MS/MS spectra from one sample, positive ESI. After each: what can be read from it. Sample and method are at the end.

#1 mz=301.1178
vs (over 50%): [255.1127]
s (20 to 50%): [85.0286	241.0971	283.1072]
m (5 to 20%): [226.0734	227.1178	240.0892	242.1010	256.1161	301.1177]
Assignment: The ion is C16H17N2O4+. (p = 1.00). Eluted at 159 s.
Peak formulas, by exact mass: 301.1177 precursor; 283.1072 C16H15N2O3+ (H2O lost); 255.1127 C15H15N2O2+ (CH2O2 lost); 241.0971 C14H13N2O2+ (C2H4O2 lost); 227.1178 C14H15N2O+ (C2H2O3 lost); 85.0286 C4H5O2+

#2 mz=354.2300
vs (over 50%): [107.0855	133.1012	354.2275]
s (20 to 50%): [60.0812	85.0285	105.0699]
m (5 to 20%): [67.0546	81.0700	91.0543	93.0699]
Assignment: C19H32NO5+; most likely C19H31NO5 as [M+H]+. No structure assigned. Class: Fatty Acyls. (p = 0.91). Eluted at 161 s.
Peak formulas, by exact mass: 354.2275 precursor; 133.1012 C10H13+; 107.0855 C8H11+; 105.0699 C8H9+; 93.0699 C7H9+; 91.0543 C7H7+; 85.0285 C4H5O2+; 81.0700 C6H9+; 67.0546 C5H7+; 60.0812 C3H10N+
Chance of each structure for C19H31NO5 [M+H]+: 0.18 CCC=CCC1C(=O)CCC1CC(=O)OC(CC(=O)[O-])C[N+](C)(C)C (in silico); 0.82 not listed

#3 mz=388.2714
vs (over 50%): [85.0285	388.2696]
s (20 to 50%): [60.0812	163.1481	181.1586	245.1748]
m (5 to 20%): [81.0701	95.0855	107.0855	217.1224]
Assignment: Fragments are those of a acylcarnitine. Mass fits CAR 13:1;O2, C20H37NO6, as [M+H]+. The places of the oxygens and of any double bond are not determined. Eluted at 163 s.
Peak formulas, by exact mass: 388.2696 precursor; 245.1748 C13H25O4+; 181.1586 C12H21O+; 163.1481 C12H19+; 107.0855 C8H11+; 95.0855 C7H11+; 85.0285 C4H5O2+; 81.0701 C6H9+; 60.0812 C3H10N+

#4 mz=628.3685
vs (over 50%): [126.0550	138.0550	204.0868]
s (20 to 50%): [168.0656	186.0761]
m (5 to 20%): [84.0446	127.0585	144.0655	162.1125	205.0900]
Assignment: The ion is C32H54NO11+. (p = 0.98). Eluted at 164 s.
Peak formulas, by exact mass: 204.0868 C8H14NO5+; 186.0761 C8H12NO4+; 168.0656 C8H10NO3+; 162.1125 C7H16NO3+; 144.0655 C6H10NO3+; 138.0550 C7H8NO2+; 126.0550 C6H8NO2+; 84.0446 C4H6NO+

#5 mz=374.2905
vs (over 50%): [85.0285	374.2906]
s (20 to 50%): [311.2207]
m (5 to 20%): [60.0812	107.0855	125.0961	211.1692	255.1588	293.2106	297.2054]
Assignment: Fragments are those of a acylcarnitine. Mass fits CAR 13:0;O, C20H39NO5, as [M+H]+. Eluted at 164 s.
Peak formulas, by exact mass: 374.2906 precursor; 311.2207 C18H31O4+ (C2H9NO lost); 297.2054 C17H29O4+ (C3H11NO lost); 293.2106 C18H29O3+ (C2H11NO2 lost); 211.1692 C13H23O2+; 125.0961 C8H13O+; 107.0855 C8H11+; 85.0285 C4H5O2+; 60.0812 C3H10N+

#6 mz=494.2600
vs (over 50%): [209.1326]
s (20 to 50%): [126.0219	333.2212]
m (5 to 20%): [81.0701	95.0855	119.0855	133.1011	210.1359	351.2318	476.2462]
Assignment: The ion is C26H40NO6S+. Class: Steroids and steroid derivatives. (p = 0.97). Eluted at 165 s.
Peak formulas, by exact mass: 476.2462 C26H38NO5S+ (H2O lost); 351.2318 C24H31O2+; 333.2212 C24H29O+; 209.1326 C16H17+; 133.1011 C10H13+; 126.0219 C2H8NO3S+; 119.0855 C9H11+; 95.0855 C7H11+; 81.0701 C6H9+
Chance of each structure: 0.12 CC(CCC(=O)NCCS(=O)(=O)O)C1CCC2C3C(O)CC4=CC(=O)CCC4(C)C3CC(O)C12C as [M+H-H2O]+ (in silico); 0.09 CC(CCC(=O)NCCS(=O)(=O)O)C1CCC2C3C=CC4=CC(=O)CCC4(C)C3CC(O)C12C as [M+H]+ (in silico); 0.79 not listed

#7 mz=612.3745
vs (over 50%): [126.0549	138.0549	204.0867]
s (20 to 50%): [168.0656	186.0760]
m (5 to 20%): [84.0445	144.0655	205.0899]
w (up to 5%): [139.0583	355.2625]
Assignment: C32H54NO10+; most likely C32H53NO10 as [M+H]+. No structure assigned. Class: Steroids and steroid derivatives. (p = 0.98). Eluted at 166 s.
Peak formulas, by exact mass: 204.0867 C8H14NO5+; 186.0760 C8H12NO4+; 168.0656 C8H10NO3+; 144.0655 C6H10NO3+; 138.0549 C7H8NO2+; 126.0549 C6H8NO2+; 84.0445 C4H6NO+
Chance of each structure for C32H53NO10 [M+H]+: 0.17 CC(=O)NC1C(OC2CCC3(C)C(C2)C(O)C(O)C2C4CCC(C(C)CCC(=O)O)C4(C)CCC23)OC(CO)C(O)C1O; 0.11 CC(=O)NC1C(OC2CCC3(C)C(C2)CC(O)C2C3CC(O)C3(C)C(C(C)CCC(=O)O)CCC23)OC(CO)C(O)C1O; 0.06 CC(=O)NC1C(OC2C(O)C3C4CCC(C(C)CCC(=O)O)C4(C)CCC3C3(C)CCC(O)CC23)OC(CO)C(O)C1O (in silico); 0.66 not listed

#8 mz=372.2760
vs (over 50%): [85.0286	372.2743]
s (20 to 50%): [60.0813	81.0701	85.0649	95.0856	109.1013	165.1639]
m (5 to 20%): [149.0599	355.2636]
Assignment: Level 3: CAR 13:1;O | C20H37NO5 | [M+H]+. The places of the oxygens and of any double bond are not determined. Eluted at 172 s.
Peak formulas, by exact mass: 372.2743 precursor; 165.1639 C12H21+; 149.0599 C9H9O2+; 109.1013 C8H13+; 95.0856 C7H11+; 85.0649 C5H9O+; 85.0286 C4H5O2+; 81.0701 C6H9+; 60.0813 C3H10N+

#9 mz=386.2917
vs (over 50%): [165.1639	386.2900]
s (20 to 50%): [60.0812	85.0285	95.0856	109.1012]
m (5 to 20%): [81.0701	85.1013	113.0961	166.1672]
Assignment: [M+H]+ of CAR 14:1;O, C21H39NO5 (rule-based lipid annotation). Only the carbons, unsaturation and extra oxygens of the chain are known. Eluted at 172 s.
Peak formulas, by exact mass: 386.2900 precursor; 165.1639 C12H21+; 113.0961 C7H13O+; 109.1012 C8H13+; 95.0856 C7H11+; 85.1013 C6H13+; 85.0285 C4H5O2+; 81.0701 C6H9+; 60.0812 C3H10N+

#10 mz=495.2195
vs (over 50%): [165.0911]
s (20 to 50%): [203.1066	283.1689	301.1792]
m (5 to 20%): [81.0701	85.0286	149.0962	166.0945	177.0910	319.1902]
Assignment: The ion is C25H35O10+. (p = 0.94). Eluted at 175 s.
Peak formulas, by exact mass: 319.1902 C19H27O4+; 301.1792 C19H25O3+; 283.1689 C19H23O2+; 203.1066 C13H15O2+; 177.0910 C11H13O2+; 165.0911 C10H13O2+; 149.0962 C10H13O+; 85.0286 C4H5O2+; 81.0701 C6H9+

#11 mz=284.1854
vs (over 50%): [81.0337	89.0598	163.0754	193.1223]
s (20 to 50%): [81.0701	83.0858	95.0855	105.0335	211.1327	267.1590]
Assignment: Best ion formula, uncertain: C15H26NO4+. (p = 0.78). Eluted at 177 s.
Peak formulas, by exact mass: 267.1590 C15H23O4+ (NH3 lost); 211.1327 C12H19O3+ (C3H7NO lost); 193.1223 C12H17O2+ (C3H9NO2 lost); 105.0335 C7H5O+; 95.0855 C7H11+; 83.0858 C6H11+; 81.0701 C6H9+; 81.0337 C5H5O+

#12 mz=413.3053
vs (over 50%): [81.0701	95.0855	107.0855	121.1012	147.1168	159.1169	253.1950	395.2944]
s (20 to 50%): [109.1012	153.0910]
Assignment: The ion is C27H41O3+. Class: Steroids and steroid derivatives. (p = 1.00). Eluted at 178 s.
Peak formulas, by exact mass: 395.2944 C27H39O2+ (H2O lost); 253.1950 C19H25+; 159.1169 C12H15+; 153.0910 C9H13O2+; 147.1168 C11H15+; 121.1012 C9H13+; 109.1012 C8H13+; 107.0855 C8H11+; 95.0855 C7H11+; 81.0701 C6H9+

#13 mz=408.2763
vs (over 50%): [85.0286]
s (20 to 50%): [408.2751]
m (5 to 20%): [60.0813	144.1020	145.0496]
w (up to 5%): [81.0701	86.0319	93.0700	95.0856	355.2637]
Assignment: CAR 16:4;O, C23H37NO5, [M+H]+; acylcarnitine by its class-specific fragments. Eluted at 192 s.
Peak formulas, by exact mass: 408.2751 precursor; 145.0496 C6H9O4+; 144.1020 C7H14NO2+; 85.0286 C4H5O2+; 60.0813 C3H10N+

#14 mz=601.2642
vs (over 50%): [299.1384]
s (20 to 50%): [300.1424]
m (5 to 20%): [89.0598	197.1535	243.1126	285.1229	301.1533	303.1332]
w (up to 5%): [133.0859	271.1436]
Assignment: The ion is C33H37N4O7+. Class: Tetrapyrroles and derivatives. (p = 0.95). Eluted at 193 s.
Peak formulas, by exact mass: 303.1332 C16H19N2O4+; 301.1533 C17H21N2O3+; 299.1384 C17H19N2O3+; 285.1229 C16H17N2O3+; 243.1126 C14H15N2O2+; 197.1535 C12H21O2+

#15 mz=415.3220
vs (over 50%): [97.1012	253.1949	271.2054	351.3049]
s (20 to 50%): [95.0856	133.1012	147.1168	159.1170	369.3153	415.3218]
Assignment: The ion is C27H43O3+. (p = 1.00). Eluted at 194 s.
Peak formulas, by exact mass: 415.3218 precursor; 369.3153 C26H41O+ (CH2O2 lost); 351.3049 C26H39+ (CH2O2 + H2O lost); 271.2054 C19H27O+; 253.1949 C19H25+; 159.1170 C12H15+; 147.1168 C11H15+; 133.1012 C10H13+; 97.1012 C7H13+; 95.0856 C7H11+

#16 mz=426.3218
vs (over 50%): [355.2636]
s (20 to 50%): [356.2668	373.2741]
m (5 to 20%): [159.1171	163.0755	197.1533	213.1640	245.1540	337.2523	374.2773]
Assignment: C24H40O5, seen as [M+NH4]+. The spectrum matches cholic acid, CC(CCC(=O)O)C1CCC2C3C(O)CC4CC(O)CCC4(C)C3CC(O)C12C (MSI level 2). No standard was run, so an isomer is possible. Class: Steroids and steroid derivatives. Eluted at 198 s.
Peak formulas, by exact mass: 373.2741 C24H37O3+ (2 H2O + NH3 lost); 355.2636 C24H35O2+ (H9NO3 lost); 337.2523 C24H33O+ (H11NO4 lost); 213.1640 C16H21+; 159.1171 C12H15+

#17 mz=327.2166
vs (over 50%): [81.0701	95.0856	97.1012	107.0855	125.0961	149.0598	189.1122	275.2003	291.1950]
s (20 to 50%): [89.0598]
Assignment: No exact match. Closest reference: FA 18:2;O3 ([M+H-2H2O]+ 293.2111), shifted by +34.0055 (+H2O2). Ion formula C18H31O5+. The scaffold is a hypothesis. Eluted at 204 s.
Peak formulas, by exact mass: 291.1950 C18H27O3+ (2 H2O lost); 189.1122 C9H17O4+; 125.0961 C8H13O+; 107.0855 C8H11+; 97.1012 C7H13+; 95.0856 C7H11+; 81.0701 C6H9+

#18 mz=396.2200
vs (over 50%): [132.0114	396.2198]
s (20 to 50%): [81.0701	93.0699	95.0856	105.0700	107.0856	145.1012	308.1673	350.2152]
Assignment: C21H34NO4S+; most likely C21H33NO4S as [M+H]+. No structure assigned. (p = 0.90). Eluted at 204 s.
Peak formulas, by exact mass: 396.2198 precursor; 350.2152 C20H32NO2S+ (CH2O2 lost); 308.1673 C17H26NO2S+ (C4H8O2 lost); 145.1012 C11H13+; 132.0114 C4H6NO2S+; 107.0856 C8H11+; 105.0700 C8H9+; 95.0856 C7H11+; 93.0699 C7H9+; 81.0701 C6H9+

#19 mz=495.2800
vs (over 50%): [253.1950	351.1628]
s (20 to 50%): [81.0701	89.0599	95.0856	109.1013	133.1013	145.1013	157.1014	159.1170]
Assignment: Best formula C27H42O6S as [M+H]+; not identified further. Eluted at 214 s.
Peak formulas, by exact mass: 351.1628 C19H27O4S+; 253.1950 C19H25+; 159.1170 C12H15+; 157.1014 C12H13+; 145.1013 C11H13+; 133.1013 C10H13+; 109.1013 C8H13+; 95.0856 C7H11+; 81.0701 C6H9+

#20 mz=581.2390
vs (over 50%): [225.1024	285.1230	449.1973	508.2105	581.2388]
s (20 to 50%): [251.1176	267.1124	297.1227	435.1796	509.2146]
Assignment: The ion is C33H33N4O6+. Class: Tetrapyrroles and derivatives. (p = 0.91). Eluted at 219 s.
Peak formulas, by exact mass: 581.2388 precursor; 508.2105 C32H30NO5+ (CH3N3O lost); 449.1973 C28H25N4O2+; 297.1227 C17H17N2O3+; 285.1230 C16H17N2O3+; 267.1124 C16H15N2O2+; 251.1176 C16H15N2O+; 225.1024 C14H13N2O+

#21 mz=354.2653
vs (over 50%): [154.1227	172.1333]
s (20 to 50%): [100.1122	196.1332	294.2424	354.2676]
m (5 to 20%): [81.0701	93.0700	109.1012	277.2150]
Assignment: The ion is C20H36NO4+. (p = 0.98). Eluted at 223 s.
Peak formulas, by exact mass: 354.2676 precursor; 294.2424 C18H32NO2+ (C2H4O2 lost); 277.2150 C18H29O2+ (C2H7NO2 lost); 196.1332 C11H18NO2+; 172.1333 C9H18NO2+; 154.1227 C9H16NO+; 109.1012 C8H13+; 100.1122 C6H14N+; 93.0700 C7H9+; 81.0701 C6H9+

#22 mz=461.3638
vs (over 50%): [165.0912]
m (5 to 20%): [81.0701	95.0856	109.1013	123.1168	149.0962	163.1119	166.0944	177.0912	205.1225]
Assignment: The ion is C29H49O4+. Class: Prenol lipids. (p = 1.00). Eluted at 230 s.
Peak formulas, by exact mass: 205.1225 C13H17O2+; 177.0912 C11H13O2+; 165.0912 C10H13O2+; 163.1119 C11H15O+; 149.0962 C10H13O+; 123.1168 C9H15+; 109.1013 C8H13+; 95.0856 C7H11+; 81.0701 C6H9+

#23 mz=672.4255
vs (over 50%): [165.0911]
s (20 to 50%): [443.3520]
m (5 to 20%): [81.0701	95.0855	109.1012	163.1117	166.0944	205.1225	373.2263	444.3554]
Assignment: C35H62NO11+; most likely C35H58O11 as [M+NH4]+. No structure assigned. (p = 0.95). Eluted at 230 s.
Peak formulas, by exact mass: 443.3520 C29H47O3+; 205.1225 C13H17O2+; 165.0911 C10H13O2+; 163.1117 C11H15O+; 109.1012 C8H13+; 95.0855 C7H11+; 81.0701 C6H9+

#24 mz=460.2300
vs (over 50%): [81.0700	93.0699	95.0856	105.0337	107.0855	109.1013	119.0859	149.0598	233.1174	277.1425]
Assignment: C25H34NO7+; most likely C25H30O7 as [M+NH4]+. No structure assigned. Class: Benzene and substituted derivatives. (p = 0.92). Eluted at 243 s.
Peak formulas, by exact mass: 277.1425 C16H21O4+; 233.1174 C14H17O3+; 149.0598 C9H9O2+; 119.0859 C9H11+; 109.1013 C8H13+; 107.0855 C8H11+; 105.0337 C7H5O+; 95.0856 C7H11+; 93.0699 C7H9+; 81.0700 C6H9+

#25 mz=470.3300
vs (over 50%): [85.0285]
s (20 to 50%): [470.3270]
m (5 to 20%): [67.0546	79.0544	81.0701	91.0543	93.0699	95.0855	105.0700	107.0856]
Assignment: The ion is C29H44NO4+. Class: Fatty Acyls. (p = 0.99). Eluted at 248 s.
Peak formulas, by exact mass: 470.3270 precursor; 107.0856 C8H11+; 105.0700 C8H9+; 95.0855 C7H11+; 93.0699 C7H9+; 91.0543 C7H7+; 85.0285 C4H5O2+; 81.0701 C6H9+; 79.0544 C6H7+; 67.0546 C5H7+

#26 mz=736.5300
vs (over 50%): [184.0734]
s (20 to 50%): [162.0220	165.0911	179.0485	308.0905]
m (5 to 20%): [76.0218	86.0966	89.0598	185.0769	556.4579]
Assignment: ether phosphatidylcholine; PC O-34:6; C42H74NO7P; [M+H]+. Only the total of carbons and double bonds is known. Eluted at 313 s.
Peak formulas, by exact mass: 184.0734 C5H15NO4P+; 179.0485 C13H7O+; 165.0911 C10H13O2+; 86.0966 C5H12N+

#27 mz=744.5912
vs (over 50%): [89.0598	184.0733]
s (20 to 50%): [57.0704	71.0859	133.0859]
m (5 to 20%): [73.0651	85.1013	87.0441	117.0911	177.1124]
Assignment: Level 3: PC O-34:2 | C42H82NO7P | [M+H]+. Sum composition; the individual chains are not resolved. Eluted at 326 s.
Peak formulas, by exact mass: 184.0733 C5H15NO4P+; 117.0911 C6H13O2+; 87.0441 C4H7O2+; 85.1013 C6H13+; 73.0651 C4H9O+; 71.0859 C5H11+; 57.0704 C4H9+

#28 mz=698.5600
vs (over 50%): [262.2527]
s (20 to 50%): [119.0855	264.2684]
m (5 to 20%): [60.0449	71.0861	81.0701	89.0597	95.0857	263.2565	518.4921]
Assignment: [M+H]+ of HexCer 34:2;O2, C40H75NO8 (rule-based lipid annotation). Only the total of carbons and double bonds is known. Eluted at 359 s.
Peak formulas, by exact mass: 518.4921 C34H64NO2+; 264.2684 C18H34N+; 262.2527 C18H32N+; 119.0855 C9H11+; 95.0857 C7H11+; 81.0701 C6H9+; 71.0861 C5H11+; 60.0449 C2H6NO+

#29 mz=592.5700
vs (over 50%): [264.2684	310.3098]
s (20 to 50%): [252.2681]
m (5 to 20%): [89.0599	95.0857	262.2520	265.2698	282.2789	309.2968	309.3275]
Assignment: C38H74NO3+; most likely C38H73NO3 as [M+H]+. No structure assigned. Class: Sphingolipids. (p = 0.92). Eluted at 373 s.
Peak formulas, by exact mass: 310.3098 C20H40NO+; 282.2789 C18H36NO+; 264.2684 C18H34N+; 262.2520 C18H32N+; 252.2681 C17H34N+; 95.0857 C7H11+

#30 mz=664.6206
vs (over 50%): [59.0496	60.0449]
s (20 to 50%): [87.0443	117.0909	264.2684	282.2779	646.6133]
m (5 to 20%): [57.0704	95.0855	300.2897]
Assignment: The ion is C42H82NO4+. Class: Sphingolipids. (p = 0.98). Eluted at 379 s.
Peak formulas, by exact mass: 646.6133 C42H80NO3+ (H2O lost); 300.2897 C18H38NO2+; 282.2779 C18H36NO+; 264.2684 C18H34N+; 117.0909 C6H13O2+; 95.0855 C7H11+; 87.0443 C4H7O2+; 60.0449 C2H6NO+; 59.0496 C3H7O+; 57.0704 C4H9+

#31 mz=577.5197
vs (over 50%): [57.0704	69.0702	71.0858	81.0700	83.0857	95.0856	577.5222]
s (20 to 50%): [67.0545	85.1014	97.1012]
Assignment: The ion is C37H69O4+. Class: Glycerolipids. (p = 1.00). Eluted at 384 s.
Peak formulas, by exact mass: 577.5222 precursor; 97.1012 C7H13+; 95.0856 C7H11+; 85.1014 C6H13+; 83.0857 C6H11+; 81.0700 C6H9+; 71.0858 C5H11+; 69.0702 C5H9+; 67.0545 C5H7+; 57.0704 C4H9+

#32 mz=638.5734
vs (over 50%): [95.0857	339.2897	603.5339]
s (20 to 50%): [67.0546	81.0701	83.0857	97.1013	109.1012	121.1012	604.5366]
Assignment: Head-group and chain ions give diacylglycerol: DG 18:1_18:1, C39H72O5, [M+NH4]+. Double-bond positions are not determined. Eluted at 386 s.
Peak formulas, by exact mass: 603.5339 C39H71O4+ (H2O + NH3 lost); 339.2897 C21H39O3+; 121.1012 C9H13+; 109.1012 C8H13+; 97.1013 C7H13+; 95.0857 C7H11+; 83.0857 C6H11+; 81.0701 C6H9+; 67.0546 C5H7+

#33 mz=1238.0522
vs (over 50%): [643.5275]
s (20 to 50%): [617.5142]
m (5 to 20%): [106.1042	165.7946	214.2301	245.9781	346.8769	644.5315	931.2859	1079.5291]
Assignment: No annotation. Eluted at 396 s.

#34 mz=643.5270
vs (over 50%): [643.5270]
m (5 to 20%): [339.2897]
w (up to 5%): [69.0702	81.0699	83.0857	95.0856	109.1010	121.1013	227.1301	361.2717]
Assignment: Tentative: DG 18:1_18:1 (C39H72O5, [M+Na]+). Class: diacylglycerol. Eluted at 405 s.
Peak formulas, by exact mass: 643.5270 precursor; 339.2897 C21H39O3+; 121.1013 C9H13+; 109.1010 C8H13+; 95.0856 C7H11+; 83.0857 C6H11+; 81.0699 C6H9+; 69.0702 C5H9+

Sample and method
Species: Homo sapiens
Acquired on: Q Exactive
Material: feces
Time: day 14
Method: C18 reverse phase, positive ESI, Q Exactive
Extract: ethanol-water (9:1)
